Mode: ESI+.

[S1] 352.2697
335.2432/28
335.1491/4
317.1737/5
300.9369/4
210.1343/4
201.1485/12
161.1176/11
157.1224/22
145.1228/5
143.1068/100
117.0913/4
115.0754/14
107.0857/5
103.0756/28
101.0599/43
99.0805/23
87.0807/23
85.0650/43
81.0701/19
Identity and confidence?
Ion C17H38NO6+, likely [M+NH4]+ of C17H34O6; structure open. Likely class: Organooxygen compounds. RT = 7.5 min.
Peaks:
81.0701 C6H9+
85.0650 C5H9O+
87.0807 C5H11O+
99.0805 C6H11O+
101.0599 C5H9O2+
103.0756 C5H11O2+
107.0857 C8H11+
115.0754 C6H11O2+
117.0913 C6H13O2+
143.1068 C8H15O2+
145.1228 C8H17O2+
157.1224 C9H17O2+
161.1176 C8H17O3+
210.1343 C8H20NO5+
335.2432 C17H35O6+ (loss of NH3)

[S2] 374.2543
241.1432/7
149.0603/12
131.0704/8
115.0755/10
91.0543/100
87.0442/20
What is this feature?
The ion is C19H36NO6+. Likely class: Benzene and substituted derivatives. RT = 7.6 min.
Peaks:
87.0442 C4H7O2+
91.0543 C7H7+
115.0755 C6H11O2+
131.0704 C6H11O3+
149.0603 C9H9O2+
241.1432 C13H21O4+

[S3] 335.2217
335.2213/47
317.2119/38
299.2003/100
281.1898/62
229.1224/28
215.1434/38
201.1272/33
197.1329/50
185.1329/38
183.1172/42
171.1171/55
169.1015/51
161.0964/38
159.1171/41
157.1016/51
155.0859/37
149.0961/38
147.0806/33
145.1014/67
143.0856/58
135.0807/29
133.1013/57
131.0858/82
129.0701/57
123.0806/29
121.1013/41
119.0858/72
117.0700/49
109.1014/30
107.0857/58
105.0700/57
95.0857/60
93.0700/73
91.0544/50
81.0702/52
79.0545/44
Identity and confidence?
Ion C20H31O4+, likely [M+H]+ of C20H30O4; structure open. RT = 7.7 min.
Peaks:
79.0545 C6H7+
81.0702 C6H9+
91.0544 C7H7+
93.0700 C7H9+
95.0857 C7H11+
105.0700 C8H9+
107.0857 C8H11+
109.1014 C8H13+
117.0700 C9H9+
119.0858 C9H11+
121.1013 C9H13+
123.0806 C8H11O+
129.0701 C10H9+
131.0858 C10H11+
133.1013 C10H13+
135.0807 C9H11O+
143.0856 C11H11+
145.1014 C11H13+
147.0806 C10H11O+
149.0961 C10H13O+
155.0859 C12H11+
157.1016 C12H13+
159.1171 C12H15+
161.0964 C11H13O+
169.1015 C13H13+
171.1171 C13H15+
183.1172 C14H15+
185.1329 C14H17+
201.1272 C14H17O+
215.1434 C15H19O+
281.1898 C20H25O+ (loss of 3 H2O)
299.2003 C20H27O2+ (loss of 2 H2O)
317.2119 C20H29O3+ (loss of H2O)
335.2213 precursor

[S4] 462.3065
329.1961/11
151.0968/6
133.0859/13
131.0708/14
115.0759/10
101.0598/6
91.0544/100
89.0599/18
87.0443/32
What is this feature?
Ion C23H44NO8+, likely [M+NH4]+ of C23H40O8; structure open. Likely class: Benzene and substituted derivatives. RT = 7.7 min.
Peaks:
87.0443 C4H7O2+
89.0599 C4H9O2+
91.0544 C7H7+
101.0598 C5H9O2+
115.0759 C6H11O2+
131.0708 C6H11O3+
133.0859 C6H13O3+
151.0968 C6H15O4+
329.1961 C17H29O6+

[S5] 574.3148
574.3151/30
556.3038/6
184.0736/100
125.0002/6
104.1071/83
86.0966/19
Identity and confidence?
Ion C28H49NO9P+, likely [M+H]+ of C28H48NO9P; structure open. RT = 7.7 min.
Peaks:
86.0966 C5H12N+
104.1071 C5H14NO+
125.0002 C2H6O4P+
184.0736 C5H15NO4P+
556.3038 C28H47NO8P+ (loss of H2O)
574.3151 precursor

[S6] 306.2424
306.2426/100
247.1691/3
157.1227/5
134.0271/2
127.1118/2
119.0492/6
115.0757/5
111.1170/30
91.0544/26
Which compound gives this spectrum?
Best ion formula, uncertain: C19H32NO2+. RT = 7.8 min.
Peaks:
91.0544 C7H7+
111.1170 C8H15+
115.0757 C6H11O2+
119.0492 C8H7O+
127.1118 C8H15O+
157.1227 C9H17O2+
247.1691 C16H23O2+ (loss of C3H9N)
306.2426 precursor

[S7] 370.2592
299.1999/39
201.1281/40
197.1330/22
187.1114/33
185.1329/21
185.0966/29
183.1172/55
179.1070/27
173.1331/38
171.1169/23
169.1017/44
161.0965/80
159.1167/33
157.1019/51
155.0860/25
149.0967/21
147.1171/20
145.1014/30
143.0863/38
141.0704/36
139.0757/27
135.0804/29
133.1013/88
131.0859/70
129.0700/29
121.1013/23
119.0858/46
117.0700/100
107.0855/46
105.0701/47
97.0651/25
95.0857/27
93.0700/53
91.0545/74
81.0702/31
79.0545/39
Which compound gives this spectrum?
Ion C20H36NO5+, likely [M+NH4]+ of C20H32O5; structure open. RT = 7.8 min.
Peaks:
79.0545 C6H7+
81.0702 C6H9+
91.0545 C7H7+
93.0700 C7H9+
95.0857 C7H11+
97.0651 C6H9O+
105.0701 C8H9+
107.0855 C8H11+
117.0700 C9H9+
119.0858 C9H11+
121.1013 C9H13+
129.0700 C10H9+
131.0859 C10H11+
133.1013 C10H13+
135.0804 C9H11O+
139.0757 C8H11O2+
141.0704 C11H9+
143.0863 C11H11+
145.1014 C11H13+
147.1171 C11H15+
149.0967 C10H13O+
155.0860 C12H11+
157.1019 C12H13+
159.1167 C12H15+
161.0965 C11H13O+
169.1017 C13H13+
171.1169 C13H15+
173.1331 C13H17+
179.1070 C11H15O2+
183.1172 C14H15+
185.0966 C13H13O+
185.1329 C14H17+
187.1114 C13H15O+
197.1330 C15H17+
201.1281 C14H17O+
299.1999 C20H27O2+ (loss of H9NO3)

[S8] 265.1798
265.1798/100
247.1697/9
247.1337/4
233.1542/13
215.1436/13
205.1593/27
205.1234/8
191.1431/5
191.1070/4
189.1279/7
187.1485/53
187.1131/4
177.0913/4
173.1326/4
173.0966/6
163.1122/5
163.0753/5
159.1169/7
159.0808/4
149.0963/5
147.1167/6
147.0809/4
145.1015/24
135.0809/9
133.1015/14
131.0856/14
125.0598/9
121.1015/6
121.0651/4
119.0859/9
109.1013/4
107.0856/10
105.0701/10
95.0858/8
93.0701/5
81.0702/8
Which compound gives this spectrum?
The ion is C16H25O3+. RT = 7.8 min.
Peaks:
81.0702 C6H9+
93.0701 C7H9+
95.0858 C7H11+
105.0701 C8H9+
107.0856 C8H11+
109.1013 C8H13+
119.0859 C9H11+
121.0651 C8H9O+
121.1015 C9H13+
125.0598 C7H9O2+
131.0856 C10H11+
133.1015 C10H13+
135.0809 C9H11O+
145.1015 C11H13+
147.0809 C10H11O+
147.1167 C11H15+
149.0963 C10H13O+
159.1169 C12H15+
163.0753 C10H11O2+
163.1122 C11H15O+
173.1326 C13H17+ (loss of C3H8O3)
177.0913 C11H13O2+ (loss of C5H12O)
187.1485 C14H19+ (loss of C2H6O3)
189.1279 C13H17O+ (loss of C3H8O2)
191.1070 C12H15O2+ (loss of C4H10O)
191.1431 C13H19O+ (loss of C3H6O2)
205.1234 C13H17O2+ (loss of C3H8O)
205.1593 C14H21O+ (loss of C2H4O2)
215.1436 C15H19O+ (loss of CH6O2)
233.1542 C15H21O2+ (loss of CH4O)
247.1697 C16H23O2+ (loss of H2O)
265.1798 precursor

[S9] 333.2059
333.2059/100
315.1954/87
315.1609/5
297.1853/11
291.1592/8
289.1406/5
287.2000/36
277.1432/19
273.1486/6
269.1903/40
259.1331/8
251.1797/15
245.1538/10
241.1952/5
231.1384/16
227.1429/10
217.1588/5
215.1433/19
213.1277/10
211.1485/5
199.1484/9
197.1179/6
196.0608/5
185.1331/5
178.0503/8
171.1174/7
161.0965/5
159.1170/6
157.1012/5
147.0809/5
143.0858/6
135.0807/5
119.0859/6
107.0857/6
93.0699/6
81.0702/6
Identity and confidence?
The ion is C20H29O4+. RT = 8.0 min.
Peaks:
81.0702 C6H9+
93.0699 C7H9+
107.0857 C8H11+
119.0859 C9H11+
135.0807 C9H11O+
143.0858 C11H11+
147.0809 C10H11O+
157.1012 C12H13+
159.1170 C12H15+
161.0965 C11H13O+
171.1174 C13H15+
185.1331 C14H17+
197.1179 C11H17O3+
199.1484 C15H19+
211.1485 C16H19+
213.1277 C15H17O+
215.1433 C15H19O+
217.1588 C15H21O+
227.1429 C16H19O+
231.1384 C15H19O2+
241.1952 C18H25+ (loss of C2H4O4)
245.1538 C16H21O2+ (loss of C4H8O2)
251.1797 C19H23+ (loss of CH6O4)
259.1331 C16H19O3+ (loss of C4H10O)
269.1903 C19H25O+ (loss of CH2O2 + H2O)
273.1486 C17H21O3+ (loss of C3H8O)
277.1432 C16H21O4+ (loss of C4H8)
287.2000 C19H27O2+ (loss of CH2O2)
291.1592 C17H23O4+ (loss of C3H6)
297.1853 C20H25O2+ (loss of 2 H2O)
315.1954 C20H27O3+ (loss of H2O)
333.2059 precursor

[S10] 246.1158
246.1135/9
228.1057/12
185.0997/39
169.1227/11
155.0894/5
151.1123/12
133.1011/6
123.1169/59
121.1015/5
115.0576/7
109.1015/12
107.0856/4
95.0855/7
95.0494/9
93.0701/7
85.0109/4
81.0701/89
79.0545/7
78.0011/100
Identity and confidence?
Ion C11H20NO3S+, likely [M+H]+ of C11H19NO3S; structure open. RT = 8.1 min.
Peaks:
78.0011 CH4NOS+
79.0545 C6H7+
81.0701 C6H9+
85.0109 C4H5S+
93.0701 C7H9+
95.0494 C6H7O+
95.0855 C7H11+
107.0856 C8H11+
109.1015 C8H13+
115.0576 C6H11S+
121.1015 C9H13+
123.1169 C9H15+
133.1011 C10H13+
151.1123 C10H15O+ (loss of CH5NO2S)
155.0894 C9H15S+ (loss of C2H5NO3)
169.1227 C10H17O2+ (loss of CH3NOS)
185.0997 C10H17OS+ (loss of CH3NO2)
228.1057 C11H18NO2S+ (loss of H2O)
246.1135 precursor

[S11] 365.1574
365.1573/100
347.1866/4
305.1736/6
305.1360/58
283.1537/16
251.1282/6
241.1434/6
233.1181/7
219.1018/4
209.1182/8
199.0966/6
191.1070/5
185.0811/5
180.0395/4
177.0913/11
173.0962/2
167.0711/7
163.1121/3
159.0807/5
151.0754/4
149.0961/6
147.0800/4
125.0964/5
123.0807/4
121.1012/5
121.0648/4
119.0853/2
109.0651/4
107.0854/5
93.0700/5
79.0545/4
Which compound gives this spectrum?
Ion C17H26NaO7+, likely [M+Na]+ of C17H26O7; structure open. RT = 8.1 min.
Peaks:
79.0545 C6H7+
93.0700 C7H9+
107.0854 C8H11+
109.0651 C7H9O+
119.0853 C9H11+
121.0648 C8H9O+
121.1012 C9H13+
123.0807 C8H11O+
125.0964 C8H13O+
147.0800 C10H11O+
149.0961 C10H13O+
151.0754 C9H11O2+
159.0807 C11H11O+
163.1121 C11H15O+
167.0711 C9H11O3+
173.0962 C12H13O+
177.0913 C11H13O2+
185.0811 C9H13O4+
191.1070 C12H15O2+
199.0966 C10H15O4+
209.1182 C12H17O3+
219.1018 C13H15O3+
233.1181 C14H17O3+
241.1434 C13H21O4+
251.1282 C14H19O4+
283.1537 C15H23O5+ (loss of C2H3NaO2)
305.1360 C15H22NaO5+ (loss of C2H4O2)
365.1573 precursor

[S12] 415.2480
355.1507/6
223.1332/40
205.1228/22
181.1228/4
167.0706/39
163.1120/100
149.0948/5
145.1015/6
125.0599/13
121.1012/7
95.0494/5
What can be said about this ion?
The ion is C25H35O5+. RT = 8.1 min.
Peaks:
95.0494 C6H7O+
121.1012 C9H13+
125.0599 C7H9O2+
145.1015 C11H13+
163.1120 C11H15O+
167.0706 C9H11O3+
181.1228 C11H17O2+
205.1228 C13H17O2+
223.1332 C13H19O3+

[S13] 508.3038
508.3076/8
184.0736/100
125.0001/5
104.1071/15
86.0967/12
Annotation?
The ion is C24H47NO8P+. Likely class: Glycerophospholipids. RT = 8.2 min.
Peaks:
86.0967 C5H12N+
104.1071 C5H14NO+
125.0001 C2H6O4P+
184.0736 C5H15NO4P+
508.3076 precursor

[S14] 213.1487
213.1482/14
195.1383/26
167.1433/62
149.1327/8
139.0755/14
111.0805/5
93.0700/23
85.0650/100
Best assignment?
The ion is C12H21O3+. RT = 8.2 min.
Peaks:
85.0650 C5H9O+
93.0700 C7H9+
111.0805 C7H11O+
139.0755 C8H11O2+ (loss of C4H10O)
149.1327 C11H17+ (loss of CH2O2 + H2O)
167.1433 C11H19O+ (loss of CH2O2)
195.1383 C12H19O2+ (loss of H2O)
213.1482 precursor

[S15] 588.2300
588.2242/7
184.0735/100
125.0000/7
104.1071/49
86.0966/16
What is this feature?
The ion is C24H48BrNO8P+. Likely class: Glycerophospholipids. RT = 8.2 min.
Peaks:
86.0966 C5H12N+
104.1071 C5H14NO+
125.0000 C2H6O4P+
184.0735 C5H15NO4P+
588.2242 precursor

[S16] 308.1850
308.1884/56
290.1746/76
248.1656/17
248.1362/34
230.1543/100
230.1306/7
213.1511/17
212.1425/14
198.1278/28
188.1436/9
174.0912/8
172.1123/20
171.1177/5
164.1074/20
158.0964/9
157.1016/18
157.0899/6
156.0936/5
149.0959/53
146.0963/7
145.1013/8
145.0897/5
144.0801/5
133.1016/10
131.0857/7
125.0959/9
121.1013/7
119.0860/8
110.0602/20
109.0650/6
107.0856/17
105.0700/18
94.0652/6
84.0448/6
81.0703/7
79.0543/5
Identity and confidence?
No confident match or formula. RT = 8.2 min

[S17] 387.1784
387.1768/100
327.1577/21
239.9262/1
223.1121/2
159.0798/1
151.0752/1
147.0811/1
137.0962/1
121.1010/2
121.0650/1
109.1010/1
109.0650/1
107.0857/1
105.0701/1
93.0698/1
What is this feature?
Ion C20H28NaO6+, likely [M+Na]+ of C20H28O6; structure open. RT = 8.3 min.
Peaks:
93.0698 C7H9+
105.0701 C8H9+
107.0857 C8H11+
109.0650 C7H9O+
109.1010 C8H13+
121.0650 C8H9O+
121.1010 C9H13+
137.0962 C9H13O+
147.0811 C10H11O+
151.0752 C9H11O2+
159.0798 C11H11O+
327.1577 C18H24NaO4+ (loss of C2H4O2)
387.1768 precursor
Possible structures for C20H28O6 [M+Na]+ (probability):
CC(=O)OC1CCC(C)(C)C2(O)C(O)C3C(=O)C4=C(CC3CC12)OCC4 (0.09)
CC(=O)OC1C=CC(O)C2(CC(=O)OC2C=C(C)CCC2OC2(C)C)C1 (in silico) (0.03)
something else (0.88)

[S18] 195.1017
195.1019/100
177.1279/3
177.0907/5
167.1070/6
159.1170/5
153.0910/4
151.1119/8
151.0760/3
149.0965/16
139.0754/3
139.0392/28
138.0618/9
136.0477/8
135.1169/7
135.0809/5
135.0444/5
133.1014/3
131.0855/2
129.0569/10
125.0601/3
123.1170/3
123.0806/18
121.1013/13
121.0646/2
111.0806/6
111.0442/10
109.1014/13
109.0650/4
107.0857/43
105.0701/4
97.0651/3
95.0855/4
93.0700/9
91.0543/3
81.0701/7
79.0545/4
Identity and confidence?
The ion is C11H15O3+. RT = 8.3 min.
Peaks:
79.0545 C6H7+
81.0701 C6H9+
91.0543 C7H7+
93.0700 C7H9+
95.0855 C7H11+
97.0651 C6H9O+ (loss of C5H6O2)
105.0701 C8H9+ (loss of C3H6O3)
107.0857 C8H11+ (loss of C3H4O3)
109.0650 C7H9O+ (loss of C4H6O2)
109.1014 C8H13+ (loss of C3H2O3)
111.0442 C6H7O2+ (loss of C5H8O)
111.0806 C7H11O+ (loss of C4H4O2)
121.0646 C8H9O+ (loss of C3H6O2)
121.1013 C9H13+ (loss of C2H2O3)
123.0806 C8H11O+ (loss of C3H4O2)
123.1170 C9H15+ (loss of C2O3)
125.0601 C7H9O2+ (loss of C4H6O)
131.0855 C10H11+ (loss of CH2O2 + H2O)
133.1014 C10H13+ (loss of CH2O3)
135.0444 C8H7O2+ (loss of C3H8O)
135.0809 C9H11O+ (loss of C2H4O2)
139.0392 C7H7O3+ (loss of C4H8)
139.0754 C8H11O2+ (loss of C3H4O)
149.0965 C10H13O+ (loss of CH2O2)
151.0760 C9H11O2+ (loss of C2H4O)
151.1119 C10H15O+ (loss of CO2)
153.0910 C9H13O2+ (loss of C2H2O)
167.1070 C10H15O2+ (loss of CO)
177.0907 C11H13O2+ (loss of H2O)
195.1019 precursor

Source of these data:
Source: Pseudo-nitzschia delicatissima
Mass spectrometer: Q-Exactive
Extract: unfiltered
Material: culture dissolved organic matter
Project: Pseudonitzschia Metabolomes
Tags: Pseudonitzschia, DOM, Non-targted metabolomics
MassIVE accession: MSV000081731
